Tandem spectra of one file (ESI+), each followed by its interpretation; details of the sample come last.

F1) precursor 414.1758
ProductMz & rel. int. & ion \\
379.1395 & 10000 & C19H23O8+ (H2O + NH3 lost) \\
361.1286 & 7896 & C19H21O7+ (2 H2O + NH3 lost) \\
333.1332 & 6533 & C18H21O6+ (CH7NO3 lost) \\
397.1511 & 5415 & C19H25O9+ (NH3 lost) \\
315.1227 & 4668 & C18H19O5+ (CH9NO4 lost) \\
351.1445 & 4094 & C18H23O7+ (CH5NO2 lost) \\
343.1179 & 3789 & C19H19O6+ (H9NO3 lost) \\
287.1278 & 3665 & C17H19O4+ (C2H9NO5 lost) \\
361.1663 & 3052 &  \\
379.1005 & 2805 &  \\
273.1123 & 2720 & C16H17O4+ (C3H11NO5 lost) \\
319.1180 & 2500 & C17H19O6+ (C2H9NO3 lost) \\
343.1543 & 2285 &  \\
269.1175 & 2157 & C17H17O3+ (C2H11NO6 lost) \\
227.1067 & 2072 & C15H15O2+ (C4H13NO7 lost) \\
414.1754 & 2051 & precursor \\
351.1067 & 2017 & C17H19O8+ (C2H9NO lost) \\
301.1075 & 1996 & C17H17O5+ (C2H11NO4 lost) \\
241.1220 & 1904 & C16H17O2+ (C3H11NO7 lost) \\
333.0963 & 1857 & C17H17O7+ (C2H11NO2 lost) \\
337.1288 & 1807 & C17H21O7+ (C2H7NO2 lost) \\
361.0909 & 1775 &  \\
Interpretation: Likely formula C19H24O9 ([M+NH4]+, ion C19H28NO9+). (p = 0.96). tR 4.2 min.

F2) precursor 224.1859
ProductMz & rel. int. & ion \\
131.1067 & 10000 & C7H15O2+ (C3H11NO2 lost) \\
207.1592 & 3291 & C10H23O4+ (NH3 lost) \\
117.0910 & 1737 & C6H13O2+ (C4H13NO2 lost) \\
189.1486 & 512 & C10H21O3+ (H2O + NH3 lost) \\
Interpretation: Likely formula C10H22O4 ([M+NH4]+, ion C10H26NO4+). Likely class: Organooxygen compounds. (p = 0.99). tR 4.5 min.
Candidates for C10H22O4 [M+NH4]+, with the chance of each: COCC(C)OCC(C)OCC(C)O, p=8%; 3-[3-(3-methoxypropoxy)propoxy]propan-1-ol, COCCCOCCCOCCCO, p=7%; 1-[1-(2-methoxypropoxy)propan-2-yloxy]propan-2-ol, COC(C)COCC(C)OCC(C)O, p=7%; 1-[2-(2-methoxypropoxy)propoxy]propan-2-ol, COC(C)COC(C)COCC(C)O, p=3%; something else, p=75%

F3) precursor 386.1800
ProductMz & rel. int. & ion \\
351.1441 & 10000 & C18H23O7+ (H2O + NH3 lost) \\
333.1332 & 7207 & C18H21O6+ (2 H2O + NH3 lost) \\
305.1383 & 5747 & C17H21O5+ (CH7NO3 lost) \\
369.1547 & 5620 & C18H25O8+ (NH3 lost) \\
287.1278 & 4629 & C17H19O4+ (CH9NO4 lost) \\
351.1067 & 3994 &  \\
323.1490 & 3887 & C17H23O6+ (CH5NO2 lost) \\
245.1171 & 2798 & C15H17O3+ (C3H11NO5 lost) \\
273.1120 & 2771 & C16H17O4+ (C2H11NO4 lost) \\
259.1324 & 2769 & C16H19O3+ (C2H9NO5 lost) \\
315.1223 & 2744 & C18H19O5+ (H9NO3 lost) \\
117.0546 & 2673 & C5H9O3+ \\
323.1120 & 2668 & C16H19O7+ (C2H9NO lost) \\
305.1017 & 2581 & C16H17O6+ (C2H11NO2 lost) \\
291.1224 & 2277 & C16H19O5+ (C2H9NO3 lost) \\
89.0597 & 2109 & C4H9O2+ \\
369.1163 & 2080 &  \\
131.0702 & 1993 & C6H11O3+ \\
241.1224 & 1884 & C16H17O2+ (C2H11NO6 lost) \\
277.1092 & 1803 &  \\
319.1184 & 1724 & C17H19O6+ (CH9NO2 lost) \\
217.1223 & 1567 & C14H17O2+ (C4H11NO6 lost) \\
Interpretation: Likely formula C18H24O8 ([M+NH4]+, ion C18H28NO8+). (p = 0.96). tR 4.6 min.

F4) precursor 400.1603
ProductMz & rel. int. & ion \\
117.0547 & 10000 & C5H9O3+ \\
143.0704 & 8423 & C7H11O3+ \\
365.1228 & 4321 & C18H21O8+ (H2O + NH3 lost) \\
347.1123 & 2654 & C18H19O7+ (2 H2O + NH3 lost) \\
383.1340 & 2637 & C18H23O9+ (NH3 lost) \\
347.1495 & 2607 &  \\
365.1611 & 2588 &  \\
337.1284 & 2426 & C17H21O7+ (CH5NO2 lost) \\
319.1175 & 2341 & C17H19O6+ (CH7NO3 lost) \\
89.0598 & 2164 & C4H9O2+ \\
301.1432 & 1664 &  \\
301.1068 & 1598 & C17H17O5+ (CH9NO4 lost) \\
319.1542 & 1592 &  \\
273.1120 & 1577 & C16H17O4+ (C2H9NO5 lost) \\
133.0860 & 1440 & C6H13O3+ \\
118.0580 & 1399 &  \\
400.1624 & 1379 & precursor \\
305.1017 & 1209 & C16H17O6+ (C2H9NO3 lost) \\
329.1388 & 1205 &  \\
99.0442 & 1181 & C5H7O2+ \\
383.1718 & 1126 &  \\
161.0811 & 1088 & C7H13O4+ \\
Interpretation: Ion formula C18H26NO9+; adduct and structure open. (p = 0.91). tR 4.3 min.

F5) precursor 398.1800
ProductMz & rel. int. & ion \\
363.1441 & 10000 & C19H23O7+ (H2O + NH3 lost) \\
99.0441 & 8384 & C5H7O2+ \\
381.1558 & 6274 & C19H25O8+ (NH3 lost) \\
317.1383 & 5928 & C18H21O5+ (CH7NO3 lost) \\
345.1334 & 4922 & C19H21O6+ (2 H2O + NH3 lost) \\
335.1494 & 4131 & C18H23O6+ (CH5NO2 lost) \\
299.1273 & 3611 & C18H19O4+ (CH9NO4 lost) \\
271.1328 & 2566 & C17H19O3+ (C2H9NO5 lost) \\
303.1228 & 2352 & C17H19O5+ (C2H9NO3 lost) \\
398.1827 & 2253 & precursor \\
289.1436 & 2213 & C17H21O4+ (C2H7NO4 lost) \\
327.1226 & 2153 & C19H19O5+ (H9NO3 lost) \\
257.1176 & 1917 & C16H17O3+ (C3H11NO5 lost) \\
345.1706 & 1896 &  \\
363.1814 & 1796 &  \\
363.1065 & 1753 &  \\
243.1386 & 1556 & C16H19O2+ (C3H9NO6 lost) \\
215.1066 & 1532 & C14H15O2+ (C5H13NO6 lost) \\
229.1222 & 1531 & C15H17O2+ (C4H11NO6 lost) \\
321.1346 & 1489 & C17H21O6+ (C2H7NO2 lost) \\
275.1278 & 1458 & C16H19O4+ (C3H9NO4 lost) \\
380.1286 & 1422 &  \\
Interpretation: Likely formula C19H24O8 ([M+NH4]+, ion C19H28NO8+). (p = 0.97). tR 4.7 min.

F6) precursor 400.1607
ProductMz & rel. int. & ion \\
365.1233 & 10000 & C18H21O8+ (H2O + NH3 lost) \\
383.1317 & 6030 &  \\
337.1284 & 5815 & C17H21O7+ (CH5NO2 lost) \\
347.1125 & 5796 & C18H19O7+ (2 H2O + NH3 lost) \\
319.1178 & 5576 & C17H19O6+ (CH7NO3 lost) \\
347.1498 & 4380 &  \\
117.0547 & 3792 & C5H9O3+ \\
301.1070 & 3706 & C17H17O5+ (CH9NO4 lost) \\
365.1614 & 3350 &  \\
273.1123 & 3171 & C16H17O4+ (C2H9NO5 lost) \\
291.1231 & 2976 & C16H19O5+ (C2H7NO4 lost) \\
329.1389 & 2766 &  \\
301.1436 & 2712 &  \\
259.0970 & 2346 & C15H15O4+ (C3H11NO5 lost) \\
305.1017 & 2244 & C16H17O6+ (C2H9NO3 lost) \\
287.0912 & 1949 & C16H15O5+ (C2H11NO4 lost) \\
257.1174 & 1903 & C16H17O3+ (C2H9NO6 lost) \\
245.1176 & 1814 & C15H17O3+ (C3H9NO6 lost) \\
255.1017 & 1809 & C16H15O3+ (C2H11NO6 lost) \\
319.1541 & 1776 &  \\
329.1019 & 1625 & C18H17O6+ (H9NO3 lost) \\
231.1019 & 1606 & C14H15O3+ (C4H11NO6 lost) \\
Interpretation: Likely formula C18H22O9 ([M+NH4]+, ion C18H26NO9+). (p = 0.98). tR 4.0 min.

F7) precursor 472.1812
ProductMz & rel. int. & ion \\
437.1431 & 10000 & C21H25O10+ (H2O + NH3 lost) \\
419.1287 & 9585 &  \\
391.1384 & 7837 & C20H23O8+ (CH7NO3 lost) \\
373.1281 & 5396 & C20H21O7+ (CH9NO4 lost) \\
455.1512 & 4644 &  \\
345.1334 & 4321 & C19H21O6+ (C2H9NO5 lost) \\
409.1498 & 4163 & C20H25O9+ (CH5NO2 lost) \\
355.1170 & 4133 & C20H19O6+ (CH11NO5 lost) \\
377.1207 & 3853 &  \\
313.1065 & 3650 & C18H17O5+ (C3H13NO6 lost) \\
359.1128 & 3557 & C19H19O7+ (C2H11NO4 lost) \\
401.1671 & 3535 & C18H27NO9+• \\
239.1064 & 3315 & C16H15O2+ \\
327.1223 & 3169 & C19H19O5+ (C2H11NO6 lost) \\
331.1169 & 3047 & C18H19O6+ (C3H11NO5 lost) \\
401.1221 & 2930 & C21H21O8+ (H9NO3 lost) \\
299.1275 & 2761 & C18H19O4+ (C3H11NO7 lost) \\
373.1673 & 2739 &  \\
285.1121 & 2732 &  \\
349.1283 & 2710 & C18H21O7+ (C3H9NO4 lost) \\
419.1770 & 2710 &  \\
447.3457 & 2664 &  \\
Interpretation: Ion formula C21H30NO11+; adduct and structure open. (p = 1.00). tR 4.2 min.

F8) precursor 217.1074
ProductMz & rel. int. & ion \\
155.0703 & 10000 & C8H11O3+ (C2H6O2 lost) \\
173.0810 & 8628 & C8H13O4+ (C2H4O lost) \\
217.1072 & 6987 & precursor \\
111.0441 & 5781 & C6H7O2+ (C4H10O3 lost) \\
129.0547 & 2166 & C6H9O3+ (C4H8O2 lost) \\
83.0493 & 1492 & C5H7O+ (C5H10O4 lost) \\
101.0598 & 1377 & C5H9O2+ (C5H8O3 lost) \\
199.0965 & 1050 & C10H15O4+ (H2O lost) \\
89.0598 & 974 & C4H9O2+ (C6H8O3 lost) \\
127.0754 & 565 & C7H11O2+ (C3H6O3 lost) \\
Interpretation: Ion formula C10H17O5+; adduct and structure open. Possibly formed in the source. (p = 0.99). tR 4.8 min.

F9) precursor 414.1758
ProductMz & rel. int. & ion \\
379.1389 & 10000 & C19H23O8+ (H2O + NH3 lost) \\
361.1277 & 6172 & C19H21O7+ (2 H2O + NH3 lost) \\
333.1330 & 5615 & C18H21O6+ (CH7NO3 lost) \\
351.1440 & 4614 & C18H23O7+ (CH5NO2 lost) \\
397.1478 & 4612 &  \\
361.1656 & 4299 &  \\
315.1222 & 3718 & C18H19O5+ (CH9NO4 lost) \\
287.1276 & 3384 & C17H19O4+ (C2H9NO5 lost) \\
379.1769 & 3286 &  \\
99.0441 & 3142 & C5H7O2+ \\
273.1121 & 2939 & C16H17O4+ (C3H11NO5 lost) \\
315.1587 & 2915 &  \\
319.1176 & 2803 & C17H19O6+ (C2H9NO3 lost) \\
343.1175 & 2678 & C19H19O6+ (H9NO3 lost) \\
301.1069 & 2566 & C17H17O5+ (C2H11NO4 lost) \\
337.1282 & 2378 & C17H21O7+ (C2H7NO2 lost) \\
305.1385 & 2371 & C17H21O5+ (C2H7NO4 lost) \\
343.1551 & 2306 &  \\
227.1069 & 2260 & C15H15O2+ (C4H13NO7 lost) \\
333.1698 & 1949 &  \\
291.1232 & 1815 & C16H19O5+ (C3H9NO4 lost) \\
215.1071 & 1793 & C14H15O2+ (C5H13NO7 lost) \\
Interpretation: Likely formula C19H24O9 ([M+NH4]+, ion C19H28NO9+). (p = 0.98). tR 4.7 min.

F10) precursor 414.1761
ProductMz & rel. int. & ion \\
379.1396 & 10000 & C19H23O8+ (H2O + NH3 lost) \\
361.1284 & 7207 & C19H21O7+ (2 H2O + NH3 lost) \\
333.1334 & 6382 & C18H21O6+ (CH7NO3 lost) \\
315.1226 & 5171 & C18H19O5+ (CH9NO4 lost) \\
397.1524 & 5024 &  \\
287.1278 & 3713 & C17H19O4+ (C2H9NO5 lost) \\
414.1780 & 3672 & precursor \\
343.1173 & 3291 & C19H19O6+ (H9NO3 lost) \\
351.1445 & 3208 & C18H23O7+ (CH5NO2 lost) \\
379.1006 & 2993 &  \\
333.0965 & 2383 & C17H17O7+ (C2H11NO2 lost) \\
319.1180 & 2340 & C17H19O6+ (C2H9NO3 lost) \\
301.1067 & 2197 & C17H17O5+ (C2H11NO4 lost) \\
227.1079 & 2191 &  \\
269.1170 & 2070 & C17H17O3+ (C2H11NO6 lost) \\
273.1119 & 2053 & C16H17O4+ (C3H11NO5 lost) \\
255.1024 & 1996 & C16H15O3+ (C3H13NO6 lost) \\
297.1120 & 1960 & C18H17O4+ (CH11NO5 lost) \\
259.0960 & 1954 &  \\
241.1226 & 1909 & C16H17O2+ (C3H11NO7 lost) \\
117.0546 & 1860 & C5H9O3+ \\
361.1662 & 1820 &  \\
Interpretation: Ion formula C19H28NO9+; adduct and structure open. (p = 1.00). tR 4.0 min.

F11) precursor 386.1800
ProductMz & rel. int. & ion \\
89.0598 & 10000 & C4H9O2+ \\
351.1446 & 8115 & C18H23O7+ (H2O + NH3 lost) \\
133.0860 & 5518 & C6H13O3+ \\
333.1336 & 5171 & C18H21O6+ (2 H2O + NH3 lost) \\
305.1385 & 4663 & C17H21O5+ (CH7NO3 lost) \\
369.1552 & 4194 & C18H25O8+ (NH3 lost) \\
250.1553 & 3667 &  \\
323.1494 & 3083 & C17H23O6+ (CH5NO2 lost) \\
287.1280 & 3025 & C17H19O4+ (CH9NO4 lost) \\
114.0915 & 2825 &  \\
210.1490 & 2739 & C12H20NO2+ (C6H8O6 lost) \\
351.1068 & 2299 &  \\
259.1331 & 2113 & C16H19O3+ (C2H9NO5 lost) \\
291.1232 & 2092 & C16H19O5+ (C2H9NO3 lost) \\
315.1227 & 2014 & C18H19O5+ (H9NO3 lost) \\
323.1125 & 1958 & C16H19O7+ (C2H9NO lost) \\
277.1436 & 1910 & C16H21O4+ (C2H7NO4 lost) \\
305.1020 & 1851 & C16H17O6+ (C2H11NO2 lost) \\
245.1170 & 1750 & C15H17O3+ (C3H11NO5 lost) \\
273.1128 & 1652 & C16H17O4+ (C2H11NO4 lost) \\
337.1285 & 1556 & C17H21O7+ (CH7NO lost) \\
333.1697 & 1554 &  \\
Interpretation: Ion formula C18H28NO8+; adduct and structure open. (p = 1.00). tR 4.7 min.

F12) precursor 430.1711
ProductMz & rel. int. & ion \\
395.1331 & 10000 & C19H23O9+ (H2O + NH3 lost) \\
349.1282 & 7397 & C18H21O7+ (CH7NO3 lost) \\
377.1224 & 6885 & C19H21O8+ (2 H2O + NH3 lost) \\
367.1384 & 5352 & C18H23O8+ (CH5NO2 lost) \\
331.1174 & 5283 & C18H19O6+ (CH9NO4 lost) \\
377.1606 & 4861 &  \\
117.0545 & 4355 & C5H9O3+ \\
335.1124 & 4109 & C17H19O7+ (C2H9NO3 lost) \\
146.0602 & 4050 &  \\
289.1071 & 3674 & C16H17O5+ (C3H11NO5 lost) \\
303.1225 & 3672 & C17H19O5+ (C2H9NO5 lost) \\
413.1410 & 3574 &  \\
359.1498 & 3560 &  \\
395.1721 & 3232 &  \\
359.1117 & 3052 & C19H19O7+ (H9NO3 lost) \\
331.1541 & 2935 &  \\
317.1019 & 2915 & C17H17O6+ (C2H11NO4 lost) \\
321.1337 & 2883 & C17H21O6+ (C2H7NO4 lost) \\
257.1165 & 2788 & C16H17O3+ (C3H11NO7 lost) \\
271.0966 & 2688 & C16H15O4+ (C3H13NO6 lost) \\
103.0391 & 2615 & C4H7O3+ \\
285.1120 & 2612 & C17H17O4+ (C2H11NO6 lost) \\
Interpretation: Ion formula C19H28NO10+; adduct and structure open. (p = 1.00). tR 4.4 min.

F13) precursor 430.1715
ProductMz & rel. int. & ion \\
395.1335 & 10000 & C19H23O9+ (H2O + NH3 lost) \\
89.0598 & 8633 & C4H9O2+ \\
349.1282 & 7397 & C18H21O7+ (CH7NO3 lost) \\
377.1230 & 6841 & C19H21O8+ (2 H2O + NH3 lost) \\
133.0861 & 6738 & C6H13O3+ \\
103.0390 & 5063 & C4H7O3+ \\
331.1174 & 4988 & C18H19O6+ (CH9NO4 lost) \\
413.1408 & 4282 &  \\
367.1390 & 4131 & C18H23O8+ (CH5NO2 lost) \\
377.1610 & 3896 &  \\
335.1122 & 3596 & C17H19O7+ (C2H9NO3 lost) \\
303.1227 & 3428 & C17H19O5+ (C2H9NO5 lost) \\
317.1021 & 3401 & C17H17O6+ (C2H11NO4 lost) \\
113.0598 & 3264 & C6H9O2+ \\
87.0442 & 3193 & C4H7O2+ \\
359.1507 & 3181 &  \\
285.1121 & 3032 & C17H17O4+ (C2H11NO6 lost) \\
289.1066 & 2847 & C16H17O5+ (C3H11NO5 lost) \\
331.1544 & 2827 &  \\
243.1021 & 2732 &  \\
395.1722 & 2722 &  \\
359.1110 & 2615 &  \\
Interpretation: Likely formula C19H24O10 ([M+NH4]+, ion C19H28NO10+). (p = 0.98). tR 4.3 min.

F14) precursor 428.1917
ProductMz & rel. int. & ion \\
393.1545 & 10000 & C20H25O8+ (H2O + NH3 lost) \\
375.1443 & 8516 & C20H23O7+ (2 H2O + NH3 lost) \\
347.1492 & 7529 & C19H23O6+ (CH7NO3 lost) \\
329.1385 & 6382 & C19H21O5+ (CH9NO4 lost) \\
411.1708 & 5181 &  \\
301.1432 & 3914 & C18H21O4+ (C2H9NO5 lost) \\
393.1155 & 3840 &  \\
365.1599 & 3787 & C19H25O7+ (CH5NO2 lost) \\
287.1276 & 3604 & C17H19O4+ (C3H11NO5 lost) \\
357.1331 & 3533 & C20H21O6+ (H9NO3 lost) \\
315.1227 & 3479 & C18H19O5+ (C2H11NO4 lost) \\
89.0598 & 3413 & C4H9O2+ \\
333.1337 & 3135 & C18H21O6+ (C2H9NO3 lost) \\
347.1118 & 3096 & C18H19O7+ (C2H11NO2 lost) \\
283.1328 & 2957 & C18H19O3+ (C2H11NO6 lost) \\
351.1444 & 2903 & C18H23O7+ (C2H7NO2 lost) \\
365.1227 & 2876 & C18H21O8+ (C2H9NO lost) \\
157.0862 & 2839 & C8H13O3+ \\
379.1402 & 2793 & C19H23O8+ (CH7NO lost) \\
273.1121 & 2522 &  \\
133.0861 & 2484 & C6H13O3+ \\
129.0911 & 2469 & C7H13O2+ \\
Interpretation: Likely formula C20H26O9 ([M+NH4]+, ion C20H30NO9+). (p = 0.95). tR 4.8 min.

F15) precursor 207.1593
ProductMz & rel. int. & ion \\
131.1067 & 10000 & C7H15O2+ (C3H8O2 lost) \\
117.0910 & 6343 & C6H13O2+ (C4H10O2 lost) \\
189.0546 & 1132 &  \\
190.0864 & 867 &  \\
99.0806 & 866 & C6H11O+ (C4H12O3 lost) \\
81.0701 & 525 & C6H9+ (C4H14O4 lost) \\
175.0878 & 476 &  \\
89.0598 & 470 & C4H9O2+ (C6H14O2 lost) \\
149.0231 & 469 &  \\
161.0962 & 446 &  \\
119.0857 & 425 & C9H11+ (CH12O4 lost) \\
115.0755 & 413 &  \\
Interpretation: Likely formula C10H22O4 ([M+H]+, ion C10H23O4+). (p = 0.96). tR 4.5 min.

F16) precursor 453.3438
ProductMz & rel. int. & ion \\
453.3438 & 10000 & precursor \\
435.3334 & 7026 & C24H43N4O3+ (H2O lost) \\
322.2490 & 3945 & C18H32N3O2+ (C6H13NO2 lost) \\
209.1651 & 3647 & C12H21N2O+ \\
114.0915 & 3010 & C6H12NO+ \\
96.0809 & 1022 & C6H10N+ \\
226.1916 & 958 & C12H24N3O+ \\
228.1596 & 952 & C12H22NO3+ \\
113.1073 & 660 & C6H13N2+ \\
340.2596 & 488 & C18H34N3O3+ (C6H11NO lost) \\
227.1755 & 457 & C12H23N2O2+ \\
339.2759 & 422 & C18H35N4O2+ (C6H10O2 lost) \\
320.1858 & 401 &  \\
Interpretation: Ion formula C24H45N4O4+; adduct and structure open. (p = 0.99). tR 4.4 min.

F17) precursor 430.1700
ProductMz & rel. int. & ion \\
99.0441 & 10000 & C5H7O2+ \\
87.0442 & 4658 & C4H7O2+ \\
89.0598 & 3245 & C4H9O2+ \\
131.0704 & 2566 & C6H11O3+ \\
133.0860 & 2051 & C6H13O3+ \\
117.0547 & 1410 & C5H9O3+ \\
395.1323 & 1049 &  \\
175.0969 & 812 & C8H15O4+ \\
349.1274 & 749 & C18H21O7+ (CH7NO3 lost) \\
377.1212 & 721 &  \\
161.0810 & 673 & C7H13O4+ \\
413.2349 & 645 &  \\
377.1596 & 599 &  \\
177.1124 & 575 & C8H17O4+ \\
331.1165 & 491 &  \\
367.1378 & 470 & C18H23O8+ (CH5NO2 lost) \\
303.1219 & 455 &  \\
395.1712 & 427 &  \\
331.1541 & 420 &  \\
Interpretation: Likely formula C19H24O10 ([M+NH4]+, ion C19H28NO10+). (p = 0.98). tR 4.7 min.

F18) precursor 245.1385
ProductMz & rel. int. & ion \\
111.0441 & 10000 & C6H7O2+ (C6H14O3 lost) \\
245.1385 & 6797 & precursor \\
129.0546 & 5547 & C6H9O3+ (C6H12O2 lost) \\
101.0597 & 4890 & C5H9O2+ (C7H12O3 lost) \\
187.0965 & 2886 & C9H15O4+ (C3H6O lost) \\
83.0493 & 2417 & C5H7O+ (C7H14O4 lost) \\
169.0860 & 1918 & C9H13O3+ (C3H8O2 lost) \\
147.0652 & 1444 & C6H11O4+ (C6H10O lost) \\
95.0855 & 621 & C7H11+ (C5H10O5 lost) \\
141.0909 & 473 & C8H13O2+ (C4H8O3 lost) \\
85.0285 & 423 & C4H5O2+ (C8H16O3 lost) \\
123.0804 & 403 & C8H11O+ (C4H10O4 lost) \\
Interpretation: Ion formula C12H21O5+; adduct and structure open. (p = 0.99). tR 4.5 min.

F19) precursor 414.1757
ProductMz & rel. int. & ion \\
379.1388 & 10000 & C19H23O8+ (H2O + NH3 lost) \\
103.0390 & 7915 & C4H7O3+ \\
361.1277 & 7061 & C19H21O7+ (2 H2O + NH3 lost) \\
333.1331 & 6714 & C18H21O6+ (CH7NO3 lost) \\
99.0441 & 6279 & C5H7O2+ \\
115.0754 & 6035 & C6H11O2+ \\
397.1484 & 5537 & C19H25O9+ (NH3 lost) \\
89.0598 & 5015 & C4H9O2+ \\
133.0859 & 4507 & C6H13O3+ \\
315.1227 & 4331 & C18H19O5+ (CH9NO4 lost) \\
333.1700 & 4265 &  \\
351.1440 & 4197 & C18H23O7+ (CH5NO2 lost) \\
361.1657 & 4011 &  \\
287.1278 & 3289 & C17H19O4+ (C2H9NO5 lost) \\
379.1772 & 2839 &  \\
343.1172 & 2556 & C19H19O6+ (H9NO3 lost) \\
319.1175 & 2515 & C17H19O6+ (C2H9NO3 lost) \\
273.1122 & 2498 & C16H17O4+ (C3H11NO5 lost) \\
305.1376 & 2192 & C17H21O5+ (C2H7NO4 lost) \\
315.1591 & 2087 &  \\
301.1067 & 2000 & C17H17O5+ (C2H11NO4 lost) \\
337.1284 & 1964 & C17H21O7+ (C2H7NO2 lost) \\
Interpretation: Likely formula C19H24O9 ([M+NH4]+, ion C19H28NO9+). (p = 0.94). tR 4.5 min.

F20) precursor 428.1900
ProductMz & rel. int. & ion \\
393.1559 & 10000 & C20H25O8+ (H2O + NH3 lost) \\
375.1448 & 9033 & C20H23O7+ (2 H2O + NH3 lost) \\
393.1165 & 7627 &  \\
347.1496 & 6860 & C19H23O6+ (CH7NO3 lost) \\
329.1384 & 6426 & C19H21O5+ (CH9NO4 lost) \\
347.1124 & 5474 & C18H19O7+ (C2H11NO2 lost) \\
375.1060 & 4800 &  \\
365.1207 & 4775 &  \\
357.1338 & 4771 & C20H21O6+ (H9NO3 lost) \\
411.1756 & 4585 &  \\
428.1963 & 4148 & precursor \\
301.1432 & 4131 & C18H21O4+ (C2H9NO5 lost) \\
266.1064 & 4060 &  \\
411.1269 & 3792 &  \\
182.0498 & 3723 &  \\
283.1330 & 3408 & C18H19O3+ (C2H11NO6 lost) \\
301.1066 & 3225 & C17H17O5+ (C3H13NO4 lost) \\
315.1228 & 3086 & C18H19O5+ (C2H11NO4 lost) \\
287.1280 & 3020 & C17H19O4+ (C3H11NO5 lost) \\
269.1174 & 2937 & C17H17O3+ (C3H13NO6 lost) \\
365.1642 & 2927 &  \\
311.1281 & 2856 & C19H19O4+ (CH11NO5 lost) \\
Interpretation: Likely formula C20H26O9 ([M+NH4]+, ion C20H30NO9+). (p = 0.97). tR 4.3 min.

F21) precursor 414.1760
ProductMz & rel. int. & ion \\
379.1390 & 10000 & C19H23O8+ (H2O + NH3 lost) \\
110.9392 & 7334 &  \\
105.9780 & 7290 &  \\
361.1281 & 6460 & C19H21O7+ (2 H2O + NH3 lost) \\
333.1332 & 5986 & C18H21O6+ (CH7NO3 lost) \\
397.1492 & 4727 & C19H25O9+ (NH3 lost) \\
315.1223 & 4309 & C18H19O5+ (CH9NO4 lost) \\
99.0441 & 4282 & C5H7O2+ \\
145.0608 & 4189 &  \\
351.1442 & 4089 & C18H23O7+ (CH5NO2 lost) \\
153.9814 & 3403 &  \\
361.1656 & 3171 &  \\
287.1278 & 3010 & C17H19O4+ (C2H9NO5 lost) \\
271.0238 & 2983 &  \\
253.9978 & 2976 &  \\
319.1178 & 2786 & C17H19O6+ (C2H9NO3 lost) \\
301.1072 & 2546 & C17H17O5+ (C2H11NO4 lost) \\
315.1591 & 2498 &  \\
343.1173 & 2396 & C19H19O6+ (H9NO3 lost) \\
117.0546 & 2372 & C5H9O3+ \\
273.1120 & 2325 & C16H17O4+ (C3H11NO5 lost) \\
84.0445 & 2075 &  \\
Interpretation: Ion formula C19H28NO9+; adduct and structure open. (p = 0.93). tR 4.4 min.

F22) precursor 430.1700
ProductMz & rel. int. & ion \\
99.0442 & 10000 & C5H7O2+ \\
395.1326 & 2917 & C19H23O9+ (H2O + NH3 lost) \\
117.0548 & 2445 & C5H9O3+ \\
377.1233 & 2217 & C19H21O8+ (2 H2O + NH3 lost) \\
349.1284 & 2073 & C18H21O7+ (CH7NO3 lost) \\
331.1177 & 1716 & C18H19O6+ (CH9NO4 lost) \\
103.0755 & 1531 & C5H11O2+ \\
103.0391 & 1447 & C4H7O3+ \\
161.0814 & 1423 & C7H13O4+ \\
413.1448 & 1361 & C19H25O10+ (NH3 lost) \\
367.1394 & 1260 & C18H23O8+ (CH5NO2 lost) \\
289.1073 & 1106 & C16H17O5+ (C3H11NO5 lost) \\
349.1847 & 1082 &  \\
303.1220 & 1060 & C17H19O5+ (C2H9NO5 lost) \\
89.0599 & 1034 & C4H9O2+ \\
335.1125 & 1001 & C17H19O7+ (C2H9NO3 lost) \\
367.1964 & 963 &  \\
359.1122 & 887 & C19H19O7+ (H9NO3 lost) \\
377.1610 & 865 &  \\
317.1024 & 862 & C17H17O6+ (C2H11NO4 lost) \\
337.1858 & 837 &  \\
359.1498 & 792 &  \\
Interpretation: Likely formula C19H24O10 ([M+NH4]+, ion C19H28NO10+). (p = 0.94). tR 4.0 min.

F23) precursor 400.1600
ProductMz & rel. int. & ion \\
365.1231 & 10000 & C18H21O8+ (H2O + NH3 lost) \\
347.1122 & 6294 & C18H19O7+ (2 H2O + NH3 lost) \\
383.1339 & 5991 & C18H23O9+ (NH3 lost) \\
103.0390 & 5942 & C4H7O3+ \\
337.1282 & 5723 & C17H21O7+ (CH5NO2 lost) \\
319.1175 & 5669 & C17H19O6+ (CH7NO3 lost) \\
347.1498 & 4648 &  \\
365.1610 & 4160 &  \\
301.1071 & 3989 & C17H17O5+ (CH9NO4 lost) \\
273.1122 & 3481 & C16H17O4+ (C2H9NO5 lost) \\
301.1433 & 3088 &  \\
319.1542 & 3074 &  \\
117.0548 & 3052 & C5H9O3+ \\
383.1722 & 2454 &  \\
245.1180 & 2382 & C15H17O3+ (C3H9NO6 lost) \\
259.0963 & 2333 & C15H15O4+ (C3H11NO5 lost) \\
291.1226 & 2329 & C16H19O5+ (C2H7NO4 lost) \\
329.1388 & 2296 &  \\
305.1019 & 2075 & C16H17O6+ (C2H9NO3 lost) \\
133.0860 & 2067 & C6H13O3+ \\
231.1017 & 2019 & C14H15O3+ (C4H11NO6 lost) \\
227.1070 & 1913 & C15H15O2+ (C3H11NO7 lost) \\
Interpretation: Likely formula C18H22O9 ([M+NH4]+, ion C18H26NO9+). (p = 0.97). tR 4.2 min.

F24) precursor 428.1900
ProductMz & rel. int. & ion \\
393.1554 & 10000 & C20H25O8+ (H2O + NH3 lost) \\
375.1444 & 8682 & C20H23O7+ (2 H2O + NH3 lost) \\
347.1494 & 6987 & C19H23O6+ (CH7NO3 lost) \\
393.1163 & 6924 &  \\
329.1385 & 5903 & C19H21O5+ (CH9NO4 lost) \\
347.1123 & 4585 & C18H19O7+ (C2H11NO2 lost) \\
365.1227 & 4319 & C18H21O8+ (C2H9NO lost) \\
301.1432 & 4299 & C18H21O4+ (C2H9NO5 lost) \\
287.1281 & 4126 & C17H19O4+ (C3H11NO5 lost) \\
146.0602 & 4092 &  \\
357.1331 & 3962 & C20H21O6+ (H9NO3 lost) \\
411.1277 & 3958 &  \\
428.1923 & 3953 & precursor \\
411.1748 & 3838 &  \\
315.1224 & 3682 & C18H19O5+ (C2H11NO4 lost) \\
375.1059 & 3381 &  \\
365.1614 & 3298 &  \\
319.1174 & 3159 & C17H19O6+ (C3H11NO3 lost) \\
184.0735 & 2976 & C9H12O4+• \\
301.1066 & 2869 & C17H17O5+ (C3H13NO4 lost) \\
329.1016 & 2854 & C18H17O6+ (C2H13NO3 lost) \\
273.1123 & 2800 &  \\
Interpretation: Ion formula C20H30NO9+; adduct and structure open. (p = 0.98). tR 4.4 min.

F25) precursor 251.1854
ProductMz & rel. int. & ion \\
117.0911 & 10000 & C6H13O2+ (C6H14O3 lost) \\
251.1841 & 2382 & precursor \\
175.1331 & 1379 & C9H19O3+ (C3H8O2 lost) \\
99.0806 & 545 & C6H11O+ (C6H16O4 lost) \\
135.1017 & 444 & C6H15O3+ (C6H12O2 lost) \\
Interpretation: Likely formula C12H26O5 ([M+H]+, ion C12H27O5+). (p = 0.98). tR 4.5 min.

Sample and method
Source given for the study: environmental samples
Acquired on: Q Exactive
Sample: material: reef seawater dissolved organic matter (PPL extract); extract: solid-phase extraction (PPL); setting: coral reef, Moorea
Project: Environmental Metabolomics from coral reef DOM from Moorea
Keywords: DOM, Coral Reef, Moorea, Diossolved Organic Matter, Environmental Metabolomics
